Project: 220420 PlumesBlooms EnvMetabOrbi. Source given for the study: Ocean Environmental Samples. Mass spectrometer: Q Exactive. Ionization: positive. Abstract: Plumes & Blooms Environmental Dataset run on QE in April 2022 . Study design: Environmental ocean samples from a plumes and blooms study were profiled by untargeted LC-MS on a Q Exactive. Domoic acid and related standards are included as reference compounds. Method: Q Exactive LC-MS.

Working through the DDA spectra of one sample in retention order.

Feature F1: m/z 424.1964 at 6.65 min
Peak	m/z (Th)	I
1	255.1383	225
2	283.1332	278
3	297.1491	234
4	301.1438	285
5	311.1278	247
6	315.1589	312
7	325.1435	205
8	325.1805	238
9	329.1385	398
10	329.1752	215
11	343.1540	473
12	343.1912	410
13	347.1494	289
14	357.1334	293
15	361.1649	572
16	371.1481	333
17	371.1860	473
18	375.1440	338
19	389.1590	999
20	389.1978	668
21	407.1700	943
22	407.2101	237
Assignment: Ion C21H30NO8+, likely [M+NH4]+ of C21H26O8; structure open.
Annotated peaks: 407.1700 = C21H27O8+; 389.1590 = C21H25O7+; 375.1440 = C20H23O7+; 361.1649 = C20H25O6+; 357.1334 = C20H21O6+; 347.1494 = C19H23O6+; 343.1540 = C20H23O5+; 329.1752 = C20H25O4+; 329.1385 = C19H21O5+; 325.1435 = C20H21O4+; 315.1589 = C19H23O4+; 311.1278 = C19H19O4+; 301.1438 = C18H21O4+; 297.1491 = C19H21O3+; 283.1332 = C18H19O3+; 255.1383 = C17H19O2+

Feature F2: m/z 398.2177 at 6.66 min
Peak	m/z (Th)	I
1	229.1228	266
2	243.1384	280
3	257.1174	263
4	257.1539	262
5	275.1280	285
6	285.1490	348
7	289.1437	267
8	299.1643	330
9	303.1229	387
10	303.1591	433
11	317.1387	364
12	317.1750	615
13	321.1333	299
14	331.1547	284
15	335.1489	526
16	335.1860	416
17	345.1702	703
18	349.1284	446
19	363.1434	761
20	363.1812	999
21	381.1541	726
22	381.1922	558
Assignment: Ion C20H32NO7+, likely [M+NH4]+ of C20H28O7; structure open.
Annotated peaks: 381.1922 = C20H29O7+; 363.1812 = C20H27O6+; 345.1702 = C20H25O5+; 335.1860 = C19H27O5+; 335.1489 = C18H23O6+; 331.1547 = C19H23O5+; 321.1333 = C17H21O6+; 317.1750 = C19H25O4+; 317.1387 = C18H21O5+; 303.1591 = C18H23O4+; 303.1229 = C17H19O5+; 299.1643 = C19H23O3+; 289.1437 = C17H21O4+; 285.1490 = C18H21O3+; 257.1539 = C17H21O2+

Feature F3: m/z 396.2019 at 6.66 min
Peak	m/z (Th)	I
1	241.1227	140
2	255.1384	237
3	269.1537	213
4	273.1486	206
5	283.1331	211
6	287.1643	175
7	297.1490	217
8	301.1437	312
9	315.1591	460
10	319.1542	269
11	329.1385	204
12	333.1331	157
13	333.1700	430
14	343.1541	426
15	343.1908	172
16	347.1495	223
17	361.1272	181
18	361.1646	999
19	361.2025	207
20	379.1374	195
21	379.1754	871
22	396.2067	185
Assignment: Ion C20H30NO7+, likely [M+NH4]+ of C20H26O7; structure open.
Annotated peaks: 396.2067 = C20H30NO7+ precursor; 379.1754 = C20H27O7+; 361.1646 = C20H25O6+; 347.1495 = C19H23O6+; 343.1541 = C20H23O5+; 333.1700 = C19H25O5+; 333.1331 = C18H21O6+; 329.1385 = C19H21O5+; 319.1542 = C18H23O5+; 315.1591 = C19H23O4+; 301.1437 = C18H21O4+; 297.1490 = C19H21O3+; 287.1643 = C18H23O3+; 283.1331 = C18H19O3+; 273.1486 = C17H21O3+; 269.1537 = C18H21O2+; 255.1384 = C17H19O2+

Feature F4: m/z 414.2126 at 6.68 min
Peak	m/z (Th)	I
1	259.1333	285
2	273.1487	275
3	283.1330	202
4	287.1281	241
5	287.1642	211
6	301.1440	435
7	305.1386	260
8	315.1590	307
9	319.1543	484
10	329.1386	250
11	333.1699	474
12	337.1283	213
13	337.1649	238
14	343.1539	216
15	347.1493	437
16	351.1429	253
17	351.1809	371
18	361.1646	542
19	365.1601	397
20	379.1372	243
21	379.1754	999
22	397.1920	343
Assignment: Ion C20H32NO8+, likely [M+NH4]+ of C20H28O8; structure open.
Annotated peaks: 379.1754 = C20H27O7+; 365.1601 = C19H25O7+; 361.1646 = C20H25O6+; 351.1809 = C19H27O6+; 347.1493 = C19H23O6+; 343.1539 = C20H23O5+; 337.1649 = C18H25O6+; 337.1283 = C17H21O7+; 333.1699 = C19H25O5+; 329.1386 = C19H21O5+; 319.1543 = C18H23O5+; 315.1590 = C19H23O4+; 305.1386 = C17H21O5+; 301.1440 = C18H21O4+; 287.1642 = C18H23O3+; 287.1281 = C17H19O4+; 283.1330 = C18H19O3+; 273.1487 = C17H21O3+

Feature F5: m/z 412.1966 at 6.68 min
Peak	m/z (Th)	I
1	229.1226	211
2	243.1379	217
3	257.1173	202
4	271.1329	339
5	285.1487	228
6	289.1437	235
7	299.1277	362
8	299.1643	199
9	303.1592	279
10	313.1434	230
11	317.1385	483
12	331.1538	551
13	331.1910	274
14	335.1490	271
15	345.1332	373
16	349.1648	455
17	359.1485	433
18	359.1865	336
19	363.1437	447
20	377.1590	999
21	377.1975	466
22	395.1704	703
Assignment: Ion C20H30NO8+, likely [M+NH4]+ of C20H26O8; structure open.
Annotated peaks: 395.1704 = C20H27O8+; 377.1590 = C20H25O7+; 363.1437 = C19H23O7+; 359.1485 = C20H23O6+; 349.1648 = C19H25O6+; 345.1332 = C19H21O6+; 335.1490 = C18H23O6+; 331.1538 = C19H23O5+; 317.1385 = C18H21O5+; 313.1434 = C19H21O4+; 303.1592 = C18H23O4+; 299.1643 = C19H23O3+; 299.1277 = C18H19O4+; 289.1437 = C17H21O4+; 285.1487 = C18H21O3+; 271.1329 = C17H19O3+; 243.1379 = C16H19O2+; 229.1226 = C15H17O2+

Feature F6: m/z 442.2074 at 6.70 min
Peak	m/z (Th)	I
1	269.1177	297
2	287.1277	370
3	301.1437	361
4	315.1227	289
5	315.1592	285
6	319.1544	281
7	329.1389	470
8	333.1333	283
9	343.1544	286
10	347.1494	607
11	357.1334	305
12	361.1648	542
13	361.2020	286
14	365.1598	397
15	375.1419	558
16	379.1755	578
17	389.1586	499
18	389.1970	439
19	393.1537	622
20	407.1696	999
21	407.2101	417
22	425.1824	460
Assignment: Ion C21H32NO9+, likely [M+NH4]+ of C21H28O9; structure open.
Annotated peaks: 425.1824 = C21H29O9+; 407.1696 = C21H27O8+; 379.1755 = C20H27O7+; 365.1598 = C19H25O7+; 361.1648 = C20H25O6+; 357.1334 = C20H21O6+; 347.1494 = C19H23O6+; 343.1544 = C20H23O5+; 333.1333 = C18H21O6+; 329.1389 = C19H21O5+; 319.1544 = C18H23O5+; 315.1592 = C19H23O4+; 315.1227 = C18H19O5+; 301.1437 = C18H21O4+

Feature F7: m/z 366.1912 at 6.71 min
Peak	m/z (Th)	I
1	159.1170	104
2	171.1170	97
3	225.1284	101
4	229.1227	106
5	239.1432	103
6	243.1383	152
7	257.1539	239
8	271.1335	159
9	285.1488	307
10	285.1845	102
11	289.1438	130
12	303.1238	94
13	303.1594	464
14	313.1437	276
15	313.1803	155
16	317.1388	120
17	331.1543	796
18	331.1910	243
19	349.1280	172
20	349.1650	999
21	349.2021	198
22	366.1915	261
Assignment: Ion C19H28NO6+, likely [M+NH4]+ of C19H24O6; structure open.
Annotated peaks: 366.1915 = C19H28NO6+ precursor; 349.1650 = C19H25O6+; 331.1543 = C19H23O5+; 317.1388 = C18H21O5+; 313.1437 = C19H21O4+; 303.1594 = C18H23O4+; 303.1238 = C17H19O5+; 289.1438 = C17H21O4+; 285.1488 = C18H21O3+; 271.1335 = C17H19O3+; 257.1539 = C17H21O2+; 243.1383 = C16H19O2+; 239.1432 = C17H19O+; 229.1227 = C15H17O2+; 225.1284 = C16H17O+; 171.1170 = C13H15+; 159.1170 = C12H15+

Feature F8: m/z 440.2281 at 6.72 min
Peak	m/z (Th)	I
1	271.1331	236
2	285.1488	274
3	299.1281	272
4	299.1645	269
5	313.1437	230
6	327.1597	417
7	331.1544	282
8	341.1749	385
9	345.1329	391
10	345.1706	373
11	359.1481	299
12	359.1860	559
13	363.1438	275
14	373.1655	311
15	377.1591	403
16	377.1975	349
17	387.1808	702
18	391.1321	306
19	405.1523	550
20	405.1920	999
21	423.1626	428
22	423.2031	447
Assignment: Ion C22H34NO8+, likely [M+NH4]+ of C22H30O8; structure open.
Annotated peaks: 423.2031 = C22H31O8+; 405.1920 = C22H29O7+; 387.1808 = C22H27O6+; 377.1591 = C20H25O7+; 373.1655 = C21H25O6+; 363.1438 = C19H23O7+; 359.1860 = C21H27O5+; 345.1706 = C20H25O5+; 345.1329 = C19H21O6+; 341.1749 = C21H25O4+; 331.1544 = C19H23O5+; 327.1597 = C20H23O4+; 313.1437 = C19H21O4+; 299.1645 = C19H23O3+

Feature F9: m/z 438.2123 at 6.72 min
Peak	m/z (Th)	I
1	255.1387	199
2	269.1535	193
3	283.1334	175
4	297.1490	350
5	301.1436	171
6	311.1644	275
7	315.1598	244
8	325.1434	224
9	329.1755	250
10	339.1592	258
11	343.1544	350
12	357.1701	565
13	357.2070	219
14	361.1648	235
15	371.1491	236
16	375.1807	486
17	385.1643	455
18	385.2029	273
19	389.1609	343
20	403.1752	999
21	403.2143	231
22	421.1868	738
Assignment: Ion C22H32NO8+, likely [M+NH4]+ of C22H28O8; structure open.
Annotated peaks: 421.1868 = C22H29O8+; 403.1752 = C22H27O7+; 389.1609 = C21H25O7+; 385.1643 = C22H25O6+; 375.1807 = C21H27O6+; 371.1491 = C21H23O6+; 361.1648 = C20H25O6+; 357.1701 = C21H25O5+; 343.1544 = C20H23O5+; 339.1592 = C21H23O4+; 329.1755 = C20H25O4+; 325.1434 = C20H21O4+; 315.1598 = C19H23O4+; 311.1644 = C20H23O3+; 301.1436 = C18H21O4+; 297.1490 = C19H21O3+; 269.1535 = C18H21O2+; 255.1387 = C17H19O2+

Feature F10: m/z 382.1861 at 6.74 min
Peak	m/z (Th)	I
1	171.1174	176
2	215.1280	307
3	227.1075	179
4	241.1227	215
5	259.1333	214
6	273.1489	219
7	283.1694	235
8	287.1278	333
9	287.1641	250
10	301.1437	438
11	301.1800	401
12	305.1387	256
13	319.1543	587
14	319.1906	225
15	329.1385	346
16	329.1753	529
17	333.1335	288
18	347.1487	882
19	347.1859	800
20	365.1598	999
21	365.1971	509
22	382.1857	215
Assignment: Ion C19H28NO7+, likely [M+NH4]+ of C19H24O7; structure open.
Annotated peaks: 382.1857 = C19H28NO7+ precursor; 365.1598 = C19H25O7+; 347.1487 = C19H23O6+; 333.1335 = C18H21O6+; 329.1385 = C19H21O5+; 319.1543 = C18H23O5+; 305.1387 = C17H21O5+; 301.1437 = C18H21O4+; 287.1641 = C18H23O3+; 287.1278 = C17H19O4+; 273.1489 = C17H21O3+; 259.1333 = C16H19O3+; 241.1227 = C16H17O2+; 215.1280 = C11H19O4+; 171.1174 = C13H15+

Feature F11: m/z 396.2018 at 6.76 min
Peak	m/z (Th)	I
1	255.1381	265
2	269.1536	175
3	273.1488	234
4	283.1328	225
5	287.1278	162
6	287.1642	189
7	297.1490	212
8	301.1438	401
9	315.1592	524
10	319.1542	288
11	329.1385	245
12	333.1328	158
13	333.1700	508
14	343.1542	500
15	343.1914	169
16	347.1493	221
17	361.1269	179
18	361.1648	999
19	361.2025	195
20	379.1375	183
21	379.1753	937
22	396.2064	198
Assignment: Ion C20H30NO7+, likely [M+NH4]+ of C20H26O7; structure open.
Annotated peaks: 396.2064 = C20H30NO7+ precursor; 379.1753 = C20H27O7+; 361.1648 = C20H25O6+; 347.1493 = C19H23O6+; 343.1542 = C20H23O5+; 333.1700 = C19H25O5+; 333.1328 = C18H21O6+; 329.1385 = C19H21O5+; 319.1542 = C18H23O5+; 315.1592 = C19H23O4+; 301.1438 = C18H21O4+; 297.1490 = C19H21O3+; 287.1642 = C18H23O3+; 287.1278 = C17H19O4+; 283.1328 = C18H19O3+; 273.1488 = C17H21O3+; 269.1536 = C18H21O2+; 255.1381 = C17H19O2+

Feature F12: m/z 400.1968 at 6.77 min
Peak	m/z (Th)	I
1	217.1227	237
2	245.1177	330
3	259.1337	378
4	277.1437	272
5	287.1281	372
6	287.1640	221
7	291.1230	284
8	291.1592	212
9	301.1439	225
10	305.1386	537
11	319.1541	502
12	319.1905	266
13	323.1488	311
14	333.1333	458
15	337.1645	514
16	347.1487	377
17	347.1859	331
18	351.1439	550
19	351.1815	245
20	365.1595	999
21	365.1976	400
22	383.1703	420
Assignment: Ion C19H30NO8+, likely [M+NH4]+ of C19H26O8; structure open.
Annotated peaks: 383.1703 = C19H27O8+; 365.1595 = C19H25O7+; 351.1439 = C18H23O7+; 347.1487 = C19H23O6+; 337.1645 = C18H25O6+; 333.1333 = C18H21O6+; 323.1488 = C17H23O6+; 319.1541 = C18H23O5+; 305.1386 = C17H21O5+; 301.1439 = C18H21O4+; 291.1592 = C17H23O4+; 291.1230 = C16H19O5+; 287.1640 = C18H23O3+; 287.1281 = C17H19O4+; 277.1437 = C16H21O4+; 259.1337 = C16H19O3+; 217.1227 = C14H17O2+

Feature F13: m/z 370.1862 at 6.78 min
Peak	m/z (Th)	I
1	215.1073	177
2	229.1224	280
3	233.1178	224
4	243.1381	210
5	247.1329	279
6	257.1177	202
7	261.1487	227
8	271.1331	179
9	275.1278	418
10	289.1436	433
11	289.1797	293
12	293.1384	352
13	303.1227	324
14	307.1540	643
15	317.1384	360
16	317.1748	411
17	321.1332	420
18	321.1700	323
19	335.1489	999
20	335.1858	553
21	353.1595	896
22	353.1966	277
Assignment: Ion C18H28NO7+, likely [M+NH4]+ of C18H24O7; structure open.
Annotated peaks: 353.1595 = C18H25O7+; 335.1489 = C18H23O6+; 321.1332 = C17H21O6+; 317.1384 = C18H21O5+; 307.1540 = C17H23O5+; 303.1227 = C17H19O5+; 293.1384 = C16H21O5+; 289.1436 = C17H21O4+; 275.1278 = C16H19O4+; 271.1331 = C17H19O3+; 261.1487 = C16H21O3+; 257.1177 = C16H17O3+; 247.1329 = C15H19O3+; 243.1381 = C16H19O2+; 233.1178 = C14H17O3+; 229.1224 = C15H17O2+

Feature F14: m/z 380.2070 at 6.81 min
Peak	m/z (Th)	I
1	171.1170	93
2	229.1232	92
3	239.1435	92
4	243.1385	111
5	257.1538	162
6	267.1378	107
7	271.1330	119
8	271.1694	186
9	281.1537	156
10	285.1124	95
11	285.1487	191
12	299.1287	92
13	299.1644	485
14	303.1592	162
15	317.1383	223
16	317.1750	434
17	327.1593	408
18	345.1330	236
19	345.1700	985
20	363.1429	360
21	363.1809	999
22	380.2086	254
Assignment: Ion C20H30NO6+, likely [M+NH4]+ of C20H26O6; structure open.
Annotated peaks: 380.2086 = C20H30NO6+ precursor; 363.1809 = C20H27O6+; 345.1700 = C20H25O5+; 327.1593 = C20H23O4+; 317.1750 = C19H25O4+; 317.1383 = C18H21O5+; 303.1592 = C18H23O4+; 299.1644 = C19H23O3+; 299.1287 = C18H19O4+; 285.1487 = C18H21O3+; 285.1124 = C17H17O4+; 281.1537 = C19H21O2+; 271.1694 = C18H23O2+; 271.1330 = C17H19O3+; 267.1378 = C18H19O2+; 257.1538 = C17H21O2+; 243.1385 = C16H19O2+; 239.1435 = C17H19O+; 229.1232 = C15H17O2+; 171.1170 = C13H15+

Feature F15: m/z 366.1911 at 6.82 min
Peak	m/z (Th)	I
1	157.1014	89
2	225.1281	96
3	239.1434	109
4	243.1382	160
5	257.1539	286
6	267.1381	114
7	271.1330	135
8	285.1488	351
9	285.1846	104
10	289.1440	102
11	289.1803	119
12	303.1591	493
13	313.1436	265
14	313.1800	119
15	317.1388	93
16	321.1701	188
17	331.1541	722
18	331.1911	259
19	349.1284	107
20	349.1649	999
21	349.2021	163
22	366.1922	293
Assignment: Ion C19H28NO6+, likely [M+NH4]+ of C19H24O6; structure open.
Annotated peaks: 366.1922 = C19H28NO6+ precursor; 349.1649 = C19H25O6+; 331.1541 = C19H23O5+; 321.1701 = C18H25O5+; 317.1388 = C18H21O5+; 313.1436 = C19H21O4+; 303.1591 = C18H23O4+; 289.1803 = C18H25O3+; 289.1440 = C17H21O4+; 285.1488 = C18H21O3+; 271.1330 = C17H19O3+; 267.1381 = C18H19O2+; 257.1539 = C17H21O2+; 243.1382 = C16H19O2+; 239.1434 = C17H19O+; 225.1281 = C16H17O+; 157.1014 = C12H13+

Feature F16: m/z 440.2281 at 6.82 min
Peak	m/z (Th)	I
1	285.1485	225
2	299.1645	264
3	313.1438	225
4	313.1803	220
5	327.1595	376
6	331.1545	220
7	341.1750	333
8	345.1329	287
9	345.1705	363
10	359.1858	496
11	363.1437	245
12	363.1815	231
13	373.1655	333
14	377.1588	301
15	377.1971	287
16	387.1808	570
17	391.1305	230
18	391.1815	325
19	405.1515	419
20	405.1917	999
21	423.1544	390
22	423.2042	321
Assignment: Ion C22H34NO8+, likely [M+NH4]+ of C22H30O8; structure open.
Annotated peaks: 405.1917 = C22H29O7+; 387.1808 = C22H27O6+; 377.1971 = C21H29O6+; 373.1655 = C21H25O6+; 363.1815 = C20H27O6+; 363.1437 = C19H23O7+; 359.1858 = C21H27O5+; 345.1705 = C20H25O5+; 345.1329 = C19H21O6+; 341.1750 = C21H25O4+; 331.1545 = C19H23O5+; 327.1595 = C20H23O4+; 313.1803 = C20H25O3+; 313.1438 = C19H21O4+; 299.1645 = C19H23O3+

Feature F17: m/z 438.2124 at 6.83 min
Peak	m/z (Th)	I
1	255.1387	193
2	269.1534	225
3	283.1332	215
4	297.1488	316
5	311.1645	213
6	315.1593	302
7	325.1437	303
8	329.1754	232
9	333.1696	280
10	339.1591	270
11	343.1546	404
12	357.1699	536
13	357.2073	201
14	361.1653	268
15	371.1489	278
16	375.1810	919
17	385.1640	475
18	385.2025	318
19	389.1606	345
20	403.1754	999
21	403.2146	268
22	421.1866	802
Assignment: Ion C22H32NO8+, likely [M+NH4]+ of C22H28O8; structure open.
Annotated peaks: 421.1866 = C22H29O8+; 403.1754 = C22H27O7+; 389.1606 = C21H25O7+; 385.1640 = C22H25O6+; 375.1810 = C21H27O6+; 371.1489 = C21H23O6+; 361.1653 = C20H25O6+; 357.1699 = C21H25O5+; 343.1546 = C20H23O5+; 339.1591 = C21H23O4+; 333.1696 = C19H25O5+; 329.1754 = C20H25O4+; 325.1437 = C20H21O4+; 315.1593 = C19H23O4+; 311.1645 = C20H23O3+; 297.1488 = C19H21O3+; 269.1534 = C18H21O2+; 255.1387 = C17H19O2+

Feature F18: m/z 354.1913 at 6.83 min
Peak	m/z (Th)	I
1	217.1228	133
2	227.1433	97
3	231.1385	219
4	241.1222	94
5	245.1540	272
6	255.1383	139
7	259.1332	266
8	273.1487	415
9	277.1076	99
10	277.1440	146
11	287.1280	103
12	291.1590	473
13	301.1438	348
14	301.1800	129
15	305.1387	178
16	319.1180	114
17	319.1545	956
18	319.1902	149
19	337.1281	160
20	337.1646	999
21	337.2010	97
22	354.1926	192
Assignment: Ion C18H28NO6+, likely [M+NH4]+ of C18H24O6; structure open.
Annotated peaks: 354.1926 = C18H28NO6+ precursor; 337.1646 = C18H25O6+; 319.1545 = C18H23O5+; 305.1387 = C17H21O5+; 301.1438 = C18H21O4+; 291.1590 = C17H23O4+; 287.1280 = C17H19O4+; 277.1440 = C16H21O4+; 277.1076 = C15H17O5+; 273.1487 = C17H21O3+; 259.1332 = C16H19O3+; 255.1383 = C17H19O2+; 245.1540 = C16H21O2+; 241.1222 = C16H17O2+; 231.1385 = C15H19O2+; 227.1433 = C16H19O+; 217.1228 = C14H17O2+

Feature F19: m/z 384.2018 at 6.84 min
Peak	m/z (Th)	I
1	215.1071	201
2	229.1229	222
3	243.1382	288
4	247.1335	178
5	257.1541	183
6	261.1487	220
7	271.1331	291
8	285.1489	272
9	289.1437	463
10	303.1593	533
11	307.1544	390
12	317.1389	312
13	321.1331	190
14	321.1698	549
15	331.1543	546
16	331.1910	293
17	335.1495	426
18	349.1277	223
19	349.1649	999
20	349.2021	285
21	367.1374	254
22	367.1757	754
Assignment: Ion C19H30NO7+, likely [M+NH4]+ of C19H26O7; structure open.
Annotated peaks: 367.1757 = C19H27O7+; 349.1649 = C19H25O6+; 335.1495 = C18H23O6+; 331.1543 = C19H23O5+; 321.1698 = C18H25O5+; 321.1331 = C17H21O6+; 317.1389 = C18H21O5+; 307.1544 = C17H23O5+; 303.1593 = C18H23O4+; 289.1437 = C17H21O4+; 285.1489 = C18H21O3+; 271.1331 = C17H19O3+; 261.1487 = C16H21O3+; 257.1541 = C17H21O2+; 247.1335 = C15H19O3+; 243.1382 = C16H19O2+

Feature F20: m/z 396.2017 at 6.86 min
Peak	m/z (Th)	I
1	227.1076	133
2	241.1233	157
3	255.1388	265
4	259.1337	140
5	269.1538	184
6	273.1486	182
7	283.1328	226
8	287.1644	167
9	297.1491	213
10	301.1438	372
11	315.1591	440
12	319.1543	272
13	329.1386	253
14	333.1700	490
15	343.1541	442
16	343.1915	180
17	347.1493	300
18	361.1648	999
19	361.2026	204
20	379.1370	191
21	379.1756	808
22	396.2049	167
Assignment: Ion C20H30NO7+, likely [M+NH4]+ of C20H26O7; structure open.
Annotated peaks: 396.2049 = C20H30NO7+ precursor; 379.1756 = C20H27O7+; 361.1648 = C20H25O6+; 347.1493 = C19H23O6+; 343.1541 = C20H23O5+; 333.1700 = C19H25O5+; 329.1386 = C19H21O5+; 319.1543 = C18H23O5+; 315.1591 = C19H23O4+; 301.1438 = C18H21O4+; 297.1491 = C19H21O3+; 287.1644 = C18H23O3+; 283.1328 = C18H19O3+; 273.1486 = C17H21O3+; 269.1538 = C18H21O2+; 259.1337 = C16H19O3+; 255.1388 = C17H19O2+

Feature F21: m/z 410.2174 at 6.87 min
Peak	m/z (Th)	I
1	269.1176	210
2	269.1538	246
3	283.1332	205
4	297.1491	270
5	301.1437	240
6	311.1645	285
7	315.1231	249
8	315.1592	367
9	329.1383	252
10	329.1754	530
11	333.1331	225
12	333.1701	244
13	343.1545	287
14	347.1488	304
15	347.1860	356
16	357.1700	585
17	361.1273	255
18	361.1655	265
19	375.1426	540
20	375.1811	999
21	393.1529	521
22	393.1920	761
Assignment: Ion C21H32NO7+, likely [M+NH4]+ of C21H28O7; structure open.
Annotated peaks: 393.1920 = C21H29O7+; 375.1811 = C21H27O6+; 361.1655 = C20H25O6+; 357.1700 = C21H25O5+; 347.1860 = C20H27O5+; 347.1488 = C19H23O6+; 343.1545 = C20H23O5+; 333.1701 = C19H25O5+; 333.1331 = C18H21O6+; 329.1754 = C20H25O4+; 329.1383 = C19H21O5+; 315.1592 = C19H23O4+; 315.1231 = C18H19O5+; 311.1645 = C20H23O3+; 301.1437 = C18H21O4+; 297.1491 = C19H21O3+; 283.1332 = C18H19O3+; 269.1538 = C18H21O2+

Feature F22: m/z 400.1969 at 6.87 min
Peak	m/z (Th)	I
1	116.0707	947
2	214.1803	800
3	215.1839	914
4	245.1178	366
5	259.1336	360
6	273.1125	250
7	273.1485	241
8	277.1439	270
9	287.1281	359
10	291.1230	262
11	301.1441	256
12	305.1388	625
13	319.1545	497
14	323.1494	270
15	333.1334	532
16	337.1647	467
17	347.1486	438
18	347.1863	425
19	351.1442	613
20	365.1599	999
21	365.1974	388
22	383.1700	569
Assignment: Ion formula C19H30NO8+; adduct and structure open.
Annotated peaks: 383.1700 = C19H27O8+; 365.1599 = C19H25O7+; 351.1442 = C18H23O7+; 347.1486 = C19H23O6+; 337.1647 = C18H25O6+; 333.1334 = C18H21O6+; 323.1494 = C17H23O6+; 319.1545 = C18H23O5+; 305.1388 = C17H21O5+; 301.1441 = C18H21O4+; 291.1230 = C16H19O5+; 287.1281 = C17H19O4+; 277.1439 = C16H21O4+; 273.1485 = C17H21O3+; 273.1125 = C16H17O4+; 259.1336 = C16H19O3+; 214.1803 = C12H24NO2+

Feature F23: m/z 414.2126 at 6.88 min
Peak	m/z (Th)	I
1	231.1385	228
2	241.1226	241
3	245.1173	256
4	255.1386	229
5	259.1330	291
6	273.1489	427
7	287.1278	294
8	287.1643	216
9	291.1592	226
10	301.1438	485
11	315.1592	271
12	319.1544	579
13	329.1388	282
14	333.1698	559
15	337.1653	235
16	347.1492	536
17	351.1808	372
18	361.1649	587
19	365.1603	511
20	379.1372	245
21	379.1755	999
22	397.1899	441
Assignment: Ion C20H32NO8+, likely [M+NH4]+ of C20H28O8; structure open.
Annotated peaks: 379.1755 = C20H27O7+; 365.1603 = C19H25O7+; 361.1649 = C20H25O6+; 351.1808 = C19H27O6+; 347.1492 = C19H23O6+; 337.1653 = C18H25O6+; 333.1698 = C19H25O5+; 329.1388 = C19H21O5+; 319.1544 = C18H23O5+; 315.1592 = C19H23O4+; 301.1438 = C18H21O4+; 291.1592 = C17H23O4+; 287.1643 = C18H23O3+; 287.1278 = C17H19O4+; 273.1489 = C17H21O3+; 255.1386 = C17H19O2+; 231.1385 = C15H19O2+

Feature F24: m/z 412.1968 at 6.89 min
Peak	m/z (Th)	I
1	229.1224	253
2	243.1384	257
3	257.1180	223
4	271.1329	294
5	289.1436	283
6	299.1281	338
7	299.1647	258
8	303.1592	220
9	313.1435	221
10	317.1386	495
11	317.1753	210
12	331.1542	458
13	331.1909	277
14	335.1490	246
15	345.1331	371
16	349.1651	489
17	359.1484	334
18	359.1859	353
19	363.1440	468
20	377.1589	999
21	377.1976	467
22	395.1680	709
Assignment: Ion C20H30NO8+, likely [M+NH4]+ of C20H26O8; structure open.
Annotated peaks: 377.1589 = C20H25O7+; 363.1440 = C19H23O7+; 359.1484 = C20H23O6+; 349.1651 = C19H25O6+; 345.1331 = C19H21O6+; 335.1490 = C18H23O6+; 331.1542 = C19H23O5+; 317.1753 = C19H25O4+; 317.1386 = C18H21O5+; 313.1435 = C19H21O4+; 303.1592 = C18H23O4+; 299.1647 = C19H23O3+; 299.1281 = C18H19O4+; 289.1436 = C17H21O4+; 271.1329 = C17H19O3+; 243.1384 = C16H19O2+; 229.1224 = C15H17O2+

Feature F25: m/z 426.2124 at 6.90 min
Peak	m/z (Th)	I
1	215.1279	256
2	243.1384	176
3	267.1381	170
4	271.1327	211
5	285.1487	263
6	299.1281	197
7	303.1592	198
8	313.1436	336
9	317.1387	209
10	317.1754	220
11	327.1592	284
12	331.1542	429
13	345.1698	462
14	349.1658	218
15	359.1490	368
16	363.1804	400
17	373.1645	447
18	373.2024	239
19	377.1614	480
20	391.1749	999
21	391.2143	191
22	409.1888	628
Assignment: Ion C21H32NO8+, likely [M+NH4]+ of C21H28O8; structure open.
Annotated peaks: 391.1749 = C21H27O7+; 373.1645 = C21H25O6+; 363.1804 = C20H27O6+; 359.1490 = C20H23O6+; 349.1658 = C19H25O6+; 345.1698 = C20H25O5+; 331.1542 = C19H23O5+; 327.1592 = C20H23O4+; 317.1754 = C19H25O4+; 317.1387 = C18H21O5+; 313.1436 = C19H21O4+; 303.1592 = C18H23O4+; 299.1281 = C18H19O4+; 285.1487 = C18H21O3+; 267.1381 = C18H19O2+; 243.1384 = C16H19O2+; 215.1279 = C11H19O4+
